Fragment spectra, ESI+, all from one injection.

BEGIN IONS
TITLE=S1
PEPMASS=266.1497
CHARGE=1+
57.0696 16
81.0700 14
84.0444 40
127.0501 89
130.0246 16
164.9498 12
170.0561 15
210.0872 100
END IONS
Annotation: Likely formula C13H19N3O3 ([M+H]+, ion C13H20N3O3+). Retention 95 s. Energy setting: 30.
Peak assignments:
m/z 57.0696 C4H9+
m/z 81.0700 C6H9+
m/z 84.0444 C4H6NO+
m/z 127.0501 C5H7N2O2+
m/z 130.0246 C3H4N3O3+
m/z 170.0561 C6H8N3O3+ loss of C7H12
m/z 210.0872 C9H12N3O3+ loss of C4H8
Candidates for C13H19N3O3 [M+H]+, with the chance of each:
C=CCn1c(=O)n(CC=C)c(=O)n(C(C)(C)C)c1=O (in silico): 0.10
1-butyl-3,5-bis(prop-2-enyl)-1,3,5-triazinane-2,4,6-trione, C=CCn1c(=O)n(CC=C)c(=O)n(CCCC)c1=O: 0.04
something else: 0.86

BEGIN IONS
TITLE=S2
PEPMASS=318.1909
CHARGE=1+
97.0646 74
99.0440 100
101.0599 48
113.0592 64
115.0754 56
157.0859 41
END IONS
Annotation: Likely formula C15H24O6 ([M+NH4]+, ion C15H28NO6+). Retention 86 s. Energy setting: 30.
Peak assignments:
m/z 97.0646 C6H9O+
m/z 99.0440 C5H7O2+
m/z 101.0599 C5H9O2+
m/z 113.0592 C6H9O2+
m/z 115.0754 C6H11O2+
m/z 157.0859 C8H13O3+

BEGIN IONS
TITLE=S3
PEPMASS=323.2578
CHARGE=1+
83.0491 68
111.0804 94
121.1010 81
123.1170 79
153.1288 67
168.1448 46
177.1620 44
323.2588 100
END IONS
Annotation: Composition C20H35O3+; not identified further. Retention 87 s. Energy setting: 30.
Peak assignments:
m/z 83.0491 C5H7O+
m/z 111.0804 C7H11O+
m/z 121.1010 C9H13+
m/z 123.1170 C9H15+
m/z 323.2588 C20H35O3+ (precursor)

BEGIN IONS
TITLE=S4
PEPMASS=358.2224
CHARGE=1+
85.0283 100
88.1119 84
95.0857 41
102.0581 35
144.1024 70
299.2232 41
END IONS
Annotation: Composition C18H32NO6+; not identified further. Class: Fatty Acyls. Retention 91 s. Energy setting: 30.
Peak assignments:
m/z 85.0283 C4H5O2+
m/z 88.1119 C5H14N+
m/z 95.0857 C7H11+
m/z 144.1024 C7H14NO2+

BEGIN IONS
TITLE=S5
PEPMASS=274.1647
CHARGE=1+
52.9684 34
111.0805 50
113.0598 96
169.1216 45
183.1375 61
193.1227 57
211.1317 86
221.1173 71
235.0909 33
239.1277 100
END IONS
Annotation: Likely formula C13H20O5 ([M+NH4]+, ion C13H24NO5+). Retention 90 s. Energy setting: 30.
Peak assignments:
m/z 111.0805 C7H11O+
m/z 113.0598 C6H9O2+
m/z 169.1216 C10H17O2+
m/z 183.1375 C11H19O2+ loss of C2H5NO3
m/z 193.1227 C12H17O2+ loss of CH7NO3
m/z 211.1317 C12H19O3+ loss of CH5NO2
m/z 221.1173 C13H17O3+ loss of 2 H2O + NH3
m/z 239.1277 C13H19O4+ loss of H2O + NH3

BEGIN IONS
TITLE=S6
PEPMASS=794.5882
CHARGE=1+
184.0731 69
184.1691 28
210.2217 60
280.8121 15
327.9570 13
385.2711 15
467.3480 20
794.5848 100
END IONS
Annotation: Unassigned. Retention 90 s. Energy setting: 30.

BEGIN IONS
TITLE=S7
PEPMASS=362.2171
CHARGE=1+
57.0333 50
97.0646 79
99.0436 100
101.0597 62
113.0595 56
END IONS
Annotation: Composition C17H32NO7+; not identified further. Retention 88 s. Energy setting: 30.
Peak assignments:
m/z 57.0333 C3H5O+
m/z 97.0646 C6H9O+
m/z 99.0436 C5H7O2+
m/z 101.0597 C5H9O2+
m/z 113.0595 C6H9O2+

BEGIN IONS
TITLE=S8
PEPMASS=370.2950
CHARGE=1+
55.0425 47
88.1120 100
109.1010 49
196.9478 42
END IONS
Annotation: Composition C21H40NO4+; not identified further. Retention 93 s. Energy setting: 30.
Peak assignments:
m/z 88.1120 C5H14N+
m/z 109.1010 C8H13+

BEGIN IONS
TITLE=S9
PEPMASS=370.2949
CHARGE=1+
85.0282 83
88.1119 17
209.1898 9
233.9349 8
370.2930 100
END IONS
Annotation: Composition C21H40NO4+; not identified further. Retention 86 s. Energy setting: 30.
Peak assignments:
m/z 85.0282 C4H5O2+
m/z 88.1119 C5H14N+
m/z 209.1898 C14H25O+
m/z 370.2930 C21H40NO4+ (precursor)

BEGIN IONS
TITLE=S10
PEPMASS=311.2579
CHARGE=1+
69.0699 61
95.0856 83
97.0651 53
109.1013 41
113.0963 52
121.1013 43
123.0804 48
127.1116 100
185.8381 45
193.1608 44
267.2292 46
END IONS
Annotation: Composition C19H35O3+; not identified further. Retention 91 s. Energy setting: 30.
Peak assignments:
m/z 69.0699 C5H9+
m/z 95.0856 C7H11+
m/z 97.0651 C6H9O+
m/z 109.1013 C8H13+
m/z 113.0963 C7H13O+
m/z 121.1013 C9H13+
m/z 123.0804 C8H11O+
m/z 127.1116 C8H15O+

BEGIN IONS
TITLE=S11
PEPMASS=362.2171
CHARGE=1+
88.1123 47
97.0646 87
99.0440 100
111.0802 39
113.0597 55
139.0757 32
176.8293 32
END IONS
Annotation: Composition C17H32NO7+; not identified further. Retention 94 s. Energy setting: 30.
Peak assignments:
m/z 97.0646 C6H9O+
m/z 99.0440 C5H7O2+
m/z 111.0802 C7H11O+
m/z 113.0597 C6H9O2+
m/z 139.0757 C8H11O2+

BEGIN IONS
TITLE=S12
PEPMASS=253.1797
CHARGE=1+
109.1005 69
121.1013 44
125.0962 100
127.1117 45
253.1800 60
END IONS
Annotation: Composition C15H25O3+; not identified further. Retention 88 s. Energy setting: 30.
Peak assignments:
m/z 109.1005 C8H13+
m/z 121.1013 C9H13+
m/z 125.0962 C8H13O+
m/z 127.1117 C8H15O+
m/z 253.1800 C15H25O3+ (precursor)
Candidates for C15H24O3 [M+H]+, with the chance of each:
Uvidin A, CC1(C)CCCC2(C)C1C(=O)C1OC1(C)C2CO: 0.28
C=CCCCC(C)(C)C1(C(=O)OC)CCCC1=O: 0.04
something else: 0.68

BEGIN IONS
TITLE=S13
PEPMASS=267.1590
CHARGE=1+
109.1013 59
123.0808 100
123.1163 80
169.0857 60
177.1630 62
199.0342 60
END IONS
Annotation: Composition C15H23O4+; not identified further. Retention 95 s. Energy setting: 30.
Peak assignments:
m/z 109.1013 C8H13+
m/z 123.0808 C8H11O+
m/z 123.1163 C9H15+
m/z 169.0857 C9H13O3+ loss of C6H10O
m/z 177.1630 C13H21+ loss of C2H2O4

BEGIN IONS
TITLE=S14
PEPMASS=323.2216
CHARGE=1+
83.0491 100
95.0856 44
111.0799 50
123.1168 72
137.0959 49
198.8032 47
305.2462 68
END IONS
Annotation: Composition C19H31O4+; not identified further. Retention 89 s. Energy setting: 30.
Peak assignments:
m/z 83.0491 C5H7O+
m/z 95.0856 C7H11+
m/z 111.0799 C7H11O+
m/z 123.1168 C9H15+
m/z 137.0959 C9H13O+

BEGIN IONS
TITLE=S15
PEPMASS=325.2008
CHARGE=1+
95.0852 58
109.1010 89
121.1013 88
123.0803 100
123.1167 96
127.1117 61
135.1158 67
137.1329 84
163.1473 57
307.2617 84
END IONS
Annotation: Composition C18H29O5+; not identified further. Retention 95 s. Energy setting: 30.
Peak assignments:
m/z 95.0852 C7H11+
m/z 109.1010 C8H13+
m/z 121.1013 C9H13+
m/z 123.0803 C8H11O+
m/z 123.1167 C9H15+
m/z 127.1117 C8H15O+
m/z 135.1158 C10H15+
m/z 137.1329 C10H17+
m/z 163.1473 C12H19+

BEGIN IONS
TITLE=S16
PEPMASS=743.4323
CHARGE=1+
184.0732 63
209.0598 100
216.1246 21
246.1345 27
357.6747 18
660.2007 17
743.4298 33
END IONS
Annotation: Not annotated. Retention 88 s. Energy setting: 30.

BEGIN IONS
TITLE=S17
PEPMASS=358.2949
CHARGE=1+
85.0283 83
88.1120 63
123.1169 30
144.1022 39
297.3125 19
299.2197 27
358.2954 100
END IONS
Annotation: Composition C20H40NO4+; not identified further. Class: Fatty Acyls. Retention 90 s. Energy setting: 30.
Peak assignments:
m/z 85.0283 C4H5O2+
m/z 88.1120 C5H14N+
m/z 123.1169 C9H15+
m/z 144.1022 C7H14NO2+
m/z 358.2954 C20H40NO4+ (precursor)

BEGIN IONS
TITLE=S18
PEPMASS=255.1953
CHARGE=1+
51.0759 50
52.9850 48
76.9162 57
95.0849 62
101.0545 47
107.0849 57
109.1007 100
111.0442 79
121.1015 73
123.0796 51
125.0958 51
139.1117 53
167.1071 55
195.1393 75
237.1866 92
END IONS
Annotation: Composition C15H27O3+; not identified further. Retention 95 s. Energy setting: 30.
Peak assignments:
m/z 95.0849 C7H11+
m/z 107.0849 C8H11+
m/z 109.1007 C8H13+
m/z 111.0442 C6H7O2+
m/z 121.1015 C9H13+
m/z 123.0796 C8H11O+
m/z 125.0958 C8H13O+
m/z 139.1117 C9H15O+
m/z 167.1071 C10H15O2+ loss of C5H12O

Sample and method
Organism: Caenorhabditis elegans
Instrument: Thermo Orbitrap ID-X Tribrid
Study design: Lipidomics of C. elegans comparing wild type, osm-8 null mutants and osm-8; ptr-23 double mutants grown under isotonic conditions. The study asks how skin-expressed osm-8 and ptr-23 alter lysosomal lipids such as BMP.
This injection: method: positive mode lipidomics, C18; medium: NGM plates with OP50, 51 mM NaCl; time: day 1 adult; material: whole worms (day 1 adults); genotype: wild type
Dataset: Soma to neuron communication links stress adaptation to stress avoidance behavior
